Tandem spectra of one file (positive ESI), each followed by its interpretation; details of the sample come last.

spec = Spectrum(spectrum_id="F1", pepmass=386.3262, z="1+", peaks=[(99.080,2,"C6H11O+"),(101.075,2),(104.071,32,"C4H10NO2+"),(105.076,3),(122.077,3),(141.095,2),(148.058,2),(159.116,2,"C12H15+"),(182.126,2),(192.979,2),(277.212,4),(291.222,2),(309.240,4,"C19H33O3+"),(368.313,3,"C22H42NO3+"),(369.277,2),(369.320,2),(370.322,2),(386.327,100,"precursor")])
ID: Ion formula C22H44NO4+; adduct and structure open. Observed at 6.2 min.

spec = Spectrum(spectrum_id="F2", pepmass=297.2411, z="1+", peaks=[(95.087,10),(99.076,9),(114.098,6),(135.118,7),(137.054,6),(163.149,7,"C12H19+"),(165.124,7),(197.117,6,"C11H17O3+"),(199.149,7),(257.252,6),(261.221,14,"C18H29O+"),(263.232,8),(277.213,11),(279.231,100,"C18H31O2+"),(280.229,18),(281.234,7),(295.232,7),(297.242,39,"precursor")])
ID: Ion formula C18H33O3+; adduct and structure open. Observed at 6.3 min.

spec = Spectrum(spectrum_id="F3", pepmass=303.2520, z="1+", peaks=[(95.085,19,"C7H11+"),(96.088,4),(97.096,4),(109.102,15,"C8H13+"),(111.119,11),(124.121,4),(146.123,4),(177.163,5),(193.197,12),(211.205,75,"C14H27O+"),(212.213,11),(212.237,4),(229.214,14,"C14H29O2+"),(230.223,4),(285.244,100,"C17H33O3+"),(286.245,19),(287.249,5),(303.253,8,"precursor")])
ID: Level 3: C17H34O4 | [M+H]+ | MG 14:0 or isomer. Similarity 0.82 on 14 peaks. Observed at 6.4 min.

spec = Spectrum(spectrum_id="F4", pepmass=315.2527, z="1+", peaks=[(77.048,4),(95.083,5),(97.100,5,"C7H13+"),(121.102,14,"C9H13+"),(123.114,7),(135.117,10,"C10H15+"),(145.087,5),(149.060,21),(154.138,5),(163.156,5),(205.195,77,"C15H25+"),(206.199,8),(223.204,100,"C15H27O+"),(224.211,28),(241.216,20,"C15H29O2+"),(297.243,39,"C18H33O3+"),(298.245,7),(315.251,33,"precursor")])
ID: Ion C18H35O4+, likely [M+H]+ of C18H34O4; structure open. Observed at 6.4 min.

spec = Spectrum(spectrum_id="F5", pepmass=227.2005, z="1+", peaks=[(97.062,28),(107.085,9,"C8H11+"),(108.089,10),(111.079,10),(115.074,11,"C6H11O2+"),(123.115,8),(125.095,17,"C8H13O+"),(129.086,10),(143.112,11),(161.130,8),(164.148,10),(167.142,5,"C11H19O+"),(171.134,8),(191.178,100,"C14H23+"),(209.097,11),(209.147,9),(209.189,36,"C14H25O+"),(210.197,7)])
ID: Ion C14H27O2+, likely [M+H]+ of C14H26O2; structure open. Observed at 6.4 min.
Structure candidates for C14H26O2 [M+H]+, most likely first: delta-Tetradecalactone, CCCCCCCCCC1CCCC(=O)O1, p=39%; gamma-Tetradecalactone, CCCCCCCCCCC1CCC(=O)O1, p=27%; 5-(5-methylnonyl)oxolan-2-one, CCCCC(C)CCCCC1CCC(=O)O1, p=7%; 5-methyl-6-octyloxan-2-one, CCCCCCCCC1OC(=O)CCC1C, p=4%; 10-pentyloxecan-2-one, CCCCCC1CCCCCCCC(=O)O1, p=3%; something else, p=20%

spec = Spectrum(spectrum_id="F6", pepmass=303.2517, z="1+", peaks=[(75.044,6,"C3H7O2+"),(81.071,4),(95.085,13,"C7H11+"),(97.101,14,"C7H13+"),(98.112,4),(109.101,6,"C8H13+"),(110.106,4),(111.117,12,"C8H15+"),(123.117,13,"C9H15+"),(137.132,5,"C10H17+"),(193.196,20),(194.204,4),(211.205,84,"C14H27O+"),(212.208,15),(229.214,9),(285.243,100,"C17H33O3+"),(286.248,30),(301.232,4)])
ID: Tentative: MG 14:0 (C17H34O4, [M+H]+). The spectrum gives chain length, not branching or attachment site. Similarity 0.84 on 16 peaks. Observed at 6.5 min.

spec = Spectrum(spectrum_id="F7", pepmass=215.2002, z="1+", peaks=[(83.052,4),(89.056,4),(95.080,4),(97.061,4),(101.060,14,"C5H9O2+"),(109.100,18,"C8H13+"),(111.076,5),(111.117,5,"C8H15+"),(115.070,2),(117.090,8,"C6H13O2+"),(123.081,3),(123.119,4),(125.097,2),(173.151,3),(179.178,4,"C13H23+"),(195.174,7),(215.201,100,"precursor")])
ID: Ion formula C13H27O2+; adduct and structure open. Observed at 6.5 min.

spec = Spectrum(spectrum_id="F8", pepmass=303.2529, z="1+", peaks=[(95.085,7,"C7H11+"),(97.101,3,"C7H13+"),(109.100,7,"C8H13+"),(111.116,3,"C8H15+"),(123.116,3,"C9H15+"),(193.193,4,"C14H25+"),(211.205,89,"C14H27O+"),(212.208,16),(229.216,7,"C14H29O2+"),(285.242,100,"C17H33O3+"),(286.247,22),(303.253,5,"precursor")])
ID: [M+H]+ of MG 14:0, C17H34O4; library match, given at the level the spectrum supports. The spectrum gives chain length, not branching or attachment site. Observed at 6.5 min.

spec = Spectrum(spectrum_id="F9", pepmass=299.2574, z="1+", peaks=[(93.073,8),(97.101,26,"C7H13+"),(147.118,8),(151.110,8),(169.123,10,"C10H17O2+"),(179.177,9),(185.152,17,"C11H21O2+"),(193.154,11),(197.155,7),(211.172,8),(219.213,7),(245.227,30,"C18H29+"),(263.237,33,"C18H31O+"),(279.228,17),(280.236,9),(281.246,100,"C18H33O2+"),(282.251,21),(299.259,16,"precursor")])
ID: Ion formula C18H35O3+; adduct and structure open. Observed at 6.5 min.
Structure candidates for C18H34O3 [M+H]+, most likely first: 12-Oxooctadecanoic acid, CCCCCCC(=O)CCCCCCCCCCC(=O)O, p=16%; 9-Oxooctadecanoic acid, CCCCCCCCCC(=O)CCCCCCCC(=O)O, p=7%; 8-[3-(2-hydroxyoctyl)oxiran-2-yl]octanal, CCCCCCC(O)CC1OC1CCCCCCCC=O, p=7%; 10-Oxooctadecanoic acid, CCCCCCCCC(=O)CCCCCCCCC(=O)O, p=5%; something else, p=65%

spec = Spectrum(spectrum_id="F10", pepmass=303.2521, z="1+", peaks=[(95.085,9,"C7H11+"),(97.099,8),(109.101,4,"C8H13+"),(111.118,6,"C8H15+"),(123.117,4,"C9H15+"),(193.193,4,"C14H25+"),(211.206,77,"C14H27O+"),(212.207,10),(229.216,9,"C14H29O2+"),(285.243,100,"C17H33O3+"),(286.245,16),(303.251,7,"precursor")])
ID: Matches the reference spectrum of MG 14:0: C17H34O4, ion [M+H]+. Observed at 6.6 min.

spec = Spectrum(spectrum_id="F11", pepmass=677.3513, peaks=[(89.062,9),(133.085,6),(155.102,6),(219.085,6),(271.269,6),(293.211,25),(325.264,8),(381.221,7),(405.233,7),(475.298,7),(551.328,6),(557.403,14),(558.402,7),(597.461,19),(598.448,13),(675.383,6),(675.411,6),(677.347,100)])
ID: No annotation. Observed at 6.6 min.

spec = Spectrum(spectrum_id="F12", pepmass=197.1895, z="1+", peaks=[(83.085,16,"C6H11+"),(85.102,67,"C6H13+"),(86.104,17),(93.068,22),(95.085,68,"C7H11+"),(96.086,20),(97.098,39),(109.100,49,"C8H13+"),(110.104,24),(121.096,4),(123.116,100,"C9H15+"),(179.182,11),(197.191,32,"precursor")])
ID: Ion formula C13H25O+; adduct and structure open. Observed at 6.7 min.

spec = Spectrum(spectrum_id="F13", pepmass=253.2156, z="1+", peaks=[(95.085,13,"C7H11+"),(97.100,10,"C7H13+"),(109.100,9,"C8H13+"),(111.115,29),(125.130,16),(135.114,9),(153.130,9),(161.136,7),(165.124,14),(175.149,7),(176.156,7),(179.142,16,"C12H19O+"),(193.194,14,"C14H25+"),(217.196,44,"C16H25+"),(218.198,11),(235.205,100,"C16H27O+"),(236.211,9),(253.216,28,"precursor")])
ID: Ion formula C16H29O2+; adduct and structure open. Observed at 6.8 min.

spec = Spectrum(spectrum_id="F14", pepmass=269.2472, z="1+", peaks=[(93.068,19),(95.085,18,"C7H11+"),(97.100,19,"C7H13+"),(105.037,12),(117.091,11,"C6H13O2+"),(121.100,20,"C9H13+"),(123.114,21),(125.135,12),(135.114,17),(191.178,14,"C14H23+"),(205.193,22,"C15H25+"),(209.188,14),(211.202,12),(219.208,21,"C16H27+"),(229.215,48,"C14H29O2+"),(237.221,31,"C16H29O+"),(239.208,15),(269.244,100,"precursor")])
ID: Ion formula C17H33O2+; adduct and structure open. Observed at 6.8 min.

spec = Spectrum(spectrum_id="F15", pepmass=329.2680, z="1+", peaks=[(95.082,8),(97.064,6,"C6H9O+"),(97.100,8,"C7H13+"),(107.086,9,"C8H11+"),(109.101,6,"C8H13+"),(121.101,17,"C9H13+"),(123.117,8,"C9H15+"),(135.117,17,"C10H15+"),(137.133,6,"C10H17+"),(149.132,6,"C11H17+"),(219.209,44,"C16H27+"),(220.216,5),(237.221,100,"C16H29O+"),(238.223,16),(255.231,16,"C16H31O2+"),(311.258,42,"C19H35O3+"),(312.266,7),(329.266,27,"precursor")])
ID: Ion formula C19H37O4+; adduct and structure open. Observed at 6.8 min.

spec = Spectrum(spectrum_id="F16", pepmass=329.2683, z="1+", peaks=[(95.086,6,"C7H11+"),(97.100,4,"C7H13+"),(109.102,4),(121.100,14,"C9H13+"),(123.117,5,"C9H15+"),(135.118,8),(137.133,6,"C10H17+"),(149.133,4),(163.149,3),(219.210,44,"C16H27+"),(220.214,8),(237.221,100,"C16H29O+"),(238.225,21),(255.231,20,"C16H31O2+"),(256.239,5),(311.258,31,"C19H35O3+"),(312.261,9),(329.269,27,"precursor")])
ID: Ion formula C19H37O4+; adduct and structure open. Observed at 6.8 min.

spec = Spectrum(spectrum_id="F17", pepmass=269.2468, z="1+", peaks=[(95.086,26,"C7H11+"),(97.102,18,"C7H13+"),(101.060,12,"C5H9O2+"),(125.095,10,"C8H13O+"),(135.120,10),(137.132,18,"C10H17+"),(164.151,11),(168.152,10),(171.135,11),(193.192,10),(195.210,19,"C14H27+"),(205.191,40),(219.209,21,"C16H27+"),(223.203,41,"C15H27O+"),(224.201,13),(229.221,21),(237.220,21,"C16H29O+"),(269.246,100,"precursor")])
ID: Ion formula C17H33O2+; adduct and structure open. Observed at 6.8 min.

spec = Spectrum(spectrum_id="F18", pepmass=241.2157, z="1+", peaks=[(111.080,11,"C7H11O+"),(115.076,8,"C6H11O2+"),(121.102,11,"C9H13+"),(123.116,10,"C9H15+"),(135.115,10),(139.112,11,"C9H15O+"),(143.107,11,"C8H15O2+"),(149.132,15),(153.128,12,"C10H17O+"),(157.122,12,"C9H17O2+"),(167.143,14,"C11H19O+"),(171.137,17,"C10H19O2+"),(185.151,12),(205.194,78,"C15H25+"),(206.197,9),(223.206,100,"C15H27O+"),(224.209,21),(241.216,72,"precursor")])
ID: Ion C15H29O2+, likely [M+H]+ of C15H28O2; structure open. Observed at 6.8 min.

spec = Spectrum(spectrum_id="F19", pepmass=223.2053, z="1+", peaks=[(97.065,3,"C6H9O+"),(107.087,4),(121.100,6,"C9H13+"),(123.117,3,"C9H15+"),(137.137,4),(139.110,6),(149.135,5),(150.134,3),(151.069,3),(153.127,3,"C10H17O+"),(155.140,3),(205.196,49,"C15H25+"),(206.201,7),(223.205,100,"precursor")])
ID: Ion formula C15H27O+; adduct and structure open. Possibly formed in the source. Observed at 6.9 min.

spec = Spectrum(spectrum_id="F20", pepmass=255.2313, z="1+", peaks=[(97.065,7,"C6H9O+"),(109.100,7,"C8H13+"),(129.092,7,"C7H13O2+"),(143.106,7,"C8H15O2+"),(149.134,11),(153.129,12),(157.123,8,"C9H17O2+"),(163.146,13),(167.143,15,"C11H19O+"),(171.138,9,"C10H19O2+"),(181.158,10,"C12H21O+"),(185.152,14,"C11H21O2+"),(199.170,14,"C12H23O2+"),(219.210,59,"C16H27+"),(220.211,12),(237.221,100,"C16H29O+"),(238.224,15),(255.232,49,"precursor")])
ID: Ion formula C16H31O2+; adduct and structure open. Observed at 7.2 min.

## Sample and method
Organism: Homo sapiens
Instrument: maXis
Preparation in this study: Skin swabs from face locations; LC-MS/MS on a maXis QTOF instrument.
Run details: treatment: Colgate facial cleanser; material: facial skin swab; time: day 1, 4 hours after first use
Title: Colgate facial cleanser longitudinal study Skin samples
